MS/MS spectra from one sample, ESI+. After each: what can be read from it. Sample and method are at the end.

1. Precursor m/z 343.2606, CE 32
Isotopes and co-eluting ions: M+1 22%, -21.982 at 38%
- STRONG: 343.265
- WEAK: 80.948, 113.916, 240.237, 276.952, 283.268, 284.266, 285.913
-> Unassigned. tR 1027 s.

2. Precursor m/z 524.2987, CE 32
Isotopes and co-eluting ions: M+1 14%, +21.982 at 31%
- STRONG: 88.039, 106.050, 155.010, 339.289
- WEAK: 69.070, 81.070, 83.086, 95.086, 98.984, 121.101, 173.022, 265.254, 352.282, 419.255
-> C24H46NO9P, [M+H]+: LPS 18:1 or an isomer (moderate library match). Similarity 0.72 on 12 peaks. tR 1024 s.
Peak assignments: 339.289 = C21H39O3+ (C3H8NO6P lost); 173.022 = C3H10O6P+; 155.010 = C3H8O5P+; 121.101 = C9H13+; 106.050 = C3H8NO3+; 98.984 = H4O4P+; 88.039 = C3H6NO2+; 81.070 = C6H9+

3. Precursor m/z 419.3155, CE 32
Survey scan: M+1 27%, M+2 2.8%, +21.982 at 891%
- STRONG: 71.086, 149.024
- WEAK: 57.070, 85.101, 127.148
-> Level 4: C26H42O4 | [M+H]+. tR 1038 s.
Peak assignments: 149.024 = C8H5O3+; 85.101 = C6H13+; 71.086 = C5H11+; 57.070 = C4H9+

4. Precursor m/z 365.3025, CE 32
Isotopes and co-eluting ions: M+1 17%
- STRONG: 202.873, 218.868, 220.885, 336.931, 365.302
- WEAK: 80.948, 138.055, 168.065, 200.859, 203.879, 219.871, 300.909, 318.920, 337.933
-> Not annotated. tR 1024 s.

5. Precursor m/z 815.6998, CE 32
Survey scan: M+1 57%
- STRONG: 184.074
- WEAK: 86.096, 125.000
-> Lipid SM 42:1;O2 (C47H95N2O6P, [M+H]+); chains and positions are not fixed. (p = 0.93). tR 1031 s.
Peak assignments: 184.074 = C5H15NO4P+; 125.000 = C2H6O4P+; 86.096 = C5H12N+

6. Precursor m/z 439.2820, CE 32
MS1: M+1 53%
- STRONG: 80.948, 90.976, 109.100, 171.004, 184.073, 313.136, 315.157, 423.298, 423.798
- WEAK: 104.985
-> Unassigned. tR 1029 s.

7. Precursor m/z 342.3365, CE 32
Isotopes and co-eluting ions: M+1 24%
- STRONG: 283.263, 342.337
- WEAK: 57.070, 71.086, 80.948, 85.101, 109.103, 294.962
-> Ion C21H44NO2+, likely [M]+ of C21H44NO2; structure open. (p = 0.93). tR 1037 s.
Candidates for C21H44NO2 [M]+, with the chance of each: hexadecanoylcholine, CCCCCCCCCCCCCCCC(=O)OCC[N+](C)(C)C, p=0.53; something else, p=0.47
Peak assignments: 342.337 = C21H44NO2+ (precursor); 283.263 = C18H35O2+ (C3H9N lost)

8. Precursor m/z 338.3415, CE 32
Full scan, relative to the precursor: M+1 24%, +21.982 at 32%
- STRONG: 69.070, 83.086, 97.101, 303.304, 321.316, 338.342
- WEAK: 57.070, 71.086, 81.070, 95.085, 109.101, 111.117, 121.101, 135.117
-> C22H43NO, seen as [M+H]+: FA 22:1 amide. tR 1028 s.
Peak assignments: 338.342 = C22H44NO+ (precursor); 321.316 = C22H41O+ (NH3 lost); 303.304 = C22H39+ (H2O + NH3 lost); 135.117 = C10H15+; 121.101 = C9H13+; 111.117 = C8H15+; 109.101 = C8H13+; 97.101 = C7H13+; 95.085 = C7H11+; 83.086 = C6H11+; 81.070 = C6H9+; 71.086 = C5H11+; 69.070 = C5H9+; 57.070 = C4H9+

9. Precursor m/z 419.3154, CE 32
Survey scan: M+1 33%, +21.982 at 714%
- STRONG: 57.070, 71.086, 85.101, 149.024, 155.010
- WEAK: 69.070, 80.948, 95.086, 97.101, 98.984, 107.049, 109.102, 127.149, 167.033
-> Formula C26H42O4 ([M+H]+), rings plus double bonds: 6. No structure assigned. tR 1027 s.
Peak assignments: 167.033 = C8H7O4+; 149.024 = C8H5O3+; 127.149 = C9H19+; 107.049 = C7H7O+; 95.086 = C7H11+; 85.101 = C6H13+; 71.086 = C5H11+; 57.070 = C4H9+

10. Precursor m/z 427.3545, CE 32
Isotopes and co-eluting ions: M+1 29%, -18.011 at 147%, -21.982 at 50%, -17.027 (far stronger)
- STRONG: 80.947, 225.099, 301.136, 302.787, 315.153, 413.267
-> Not annotated. tR 1027 s.

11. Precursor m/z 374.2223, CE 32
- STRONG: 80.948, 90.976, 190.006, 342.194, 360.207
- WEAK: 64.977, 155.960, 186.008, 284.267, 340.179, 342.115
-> Not annotated. tR 1024 s.

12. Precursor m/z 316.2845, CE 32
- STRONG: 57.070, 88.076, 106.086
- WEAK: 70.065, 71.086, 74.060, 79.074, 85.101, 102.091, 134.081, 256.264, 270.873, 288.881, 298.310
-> Ion formula C18H38NO3+; adduct and structure open. (p = 1.00). tR 1030 s.
Candidates for C18H37NO3 [M+H]+, with the chance of each: N,N-bis(2-hydroxyethyl)tetradecanamide, CCCCCCCCCCCCCC(=O)N(CCO)CCO, p=0.25; something else, p=0.75
Peak assignments: 256.264 = C16H34NO+ (C2H4O2 lost); 134.081 = C5H12NO3+ (C13H26 lost); 106.086 = C4H12NO2+; 102.091 = C5H12NO+; 88.076 = C4H10NO+; 85.101 = C6H13+; 74.060 = C3H8NO+; 71.086 = C5H11+; 70.065 = C4H8N+; 57.070 = C4H9+

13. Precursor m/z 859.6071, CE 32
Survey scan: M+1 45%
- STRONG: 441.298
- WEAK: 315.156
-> Ion formula C52H84NaO8+; adduct and structure open. (p = 0.97). tR 1031 s.
Peak assignments: 441.298 = C26H42NaO4+

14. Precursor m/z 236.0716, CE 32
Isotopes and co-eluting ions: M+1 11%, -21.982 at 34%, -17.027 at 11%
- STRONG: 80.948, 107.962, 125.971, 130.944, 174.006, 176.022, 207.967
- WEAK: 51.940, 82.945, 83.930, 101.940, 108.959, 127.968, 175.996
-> Unassigned. tR 1038 s.

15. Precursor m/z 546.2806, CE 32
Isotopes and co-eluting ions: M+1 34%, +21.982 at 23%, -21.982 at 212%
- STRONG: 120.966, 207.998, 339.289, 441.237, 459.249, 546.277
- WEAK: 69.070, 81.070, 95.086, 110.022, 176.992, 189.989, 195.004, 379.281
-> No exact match. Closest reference: LPE 18:1 ([M+Na]+ 502.2904), shifted by +43.9898 (+CO2). (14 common, 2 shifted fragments) Likely C24H46NO9P, observed as [M+Na]+. Reads as a carboxyl group added. Treat the relationship as a lead only. tR 1031 s.
Peak assignments: 546.277 = C24H46NNaO9P+ (precursor); 459.249 = C21H41NaO7P+ (C3H5NO2 lost); 441.237 = C21H39NaO6P+ (C3H7NO3 lost); 379.281 = C21H40NaO4+ (C3H6NO5P lost); 339.289 = C21H39O3+; 207.998 = C3H8NNaO6P+; 195.004 = C3H9NaO6P+; 189.989 = C3H6NNaO5P+; 176.992 = C3H7NaO5P+; 95.086 = C7H11+; 81.070 = C6H9+

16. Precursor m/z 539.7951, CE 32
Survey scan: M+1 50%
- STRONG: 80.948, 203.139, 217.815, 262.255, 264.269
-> Not annotated. tR 1036 s.

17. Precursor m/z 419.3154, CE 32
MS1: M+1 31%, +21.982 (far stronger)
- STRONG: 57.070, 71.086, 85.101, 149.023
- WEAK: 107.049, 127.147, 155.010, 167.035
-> Formula C26H42O4 ([M+H]+), rings plus double bonds: 6. No structure assigned. tR 1031 s.
Peak assignments: 149.023 = C8H5O3+; 85.101 = C6H13+; 71.086 = C5H11+; 57.070 = C4H9+

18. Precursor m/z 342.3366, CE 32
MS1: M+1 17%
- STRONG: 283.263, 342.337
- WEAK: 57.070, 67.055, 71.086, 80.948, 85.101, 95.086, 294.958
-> Ion C21H44NO2+, likely [M]+ of C21H44NO2; structure open. (p = 0.95). tR 1029 s.
Candidates for C21H44NO2 [M]+, with the chance of each: hexadecanoylcholine, CCCCCCCCCCCCCCCC(=O)OCC[N+](C)(C)C, p=0.54; something else, p=0.46
Peak assignments: 342.337 = C21H44NO2+ (precursor); 283.263 = C18H35O2+ (C3H9N lost); 57.070 = C4H9+

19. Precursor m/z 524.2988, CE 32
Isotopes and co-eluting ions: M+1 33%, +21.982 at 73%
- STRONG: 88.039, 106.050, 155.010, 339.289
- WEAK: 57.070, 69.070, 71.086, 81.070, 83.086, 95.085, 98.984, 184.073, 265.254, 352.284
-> Level 3: C24H46NO9P | [M+H]+ | LPS 18:1 or isomer. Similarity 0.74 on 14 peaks. tR 1036 s.
Peak assignments: 352.284 = C21H38NO3+ (C3H9O6P lost); 339.289 = C21H39O3+ (C3H8NO6P lost); 155.010 = C3H8O5P+; 106.050 = C3H8NO3+; 98.984 = H4O4P+; 88.039 = C3H6NO2+; 81.070 = C6H9+

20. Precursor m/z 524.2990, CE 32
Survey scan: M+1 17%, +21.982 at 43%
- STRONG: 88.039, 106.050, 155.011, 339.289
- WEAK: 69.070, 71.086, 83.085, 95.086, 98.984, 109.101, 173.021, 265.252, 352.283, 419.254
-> [M+H]+ of C24H46NO9P. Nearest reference: LPS 18:1; the fit is partial. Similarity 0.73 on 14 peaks. tR 1033 s.
Peak assignments: 339.289 = C21H39O3+ (C3H8NO6P lost); 265.252 = C18H33O+; 173.021 = C3H10O6P+; 155.011 = C3H8O5P+; 109.101 = C8H13+; 106.050 = C3H8NO3+; 98.984 = H4O4P+; 88.039 = C3H6NO2+

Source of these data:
Organism or sample type: Homo sapiens
Mass spectrometer: Thermo Q Exactive HF-X Orbitrap
Clinical group: low semen quality
Birth outcome: Not-live birth
Material: seminal plasma
Sample: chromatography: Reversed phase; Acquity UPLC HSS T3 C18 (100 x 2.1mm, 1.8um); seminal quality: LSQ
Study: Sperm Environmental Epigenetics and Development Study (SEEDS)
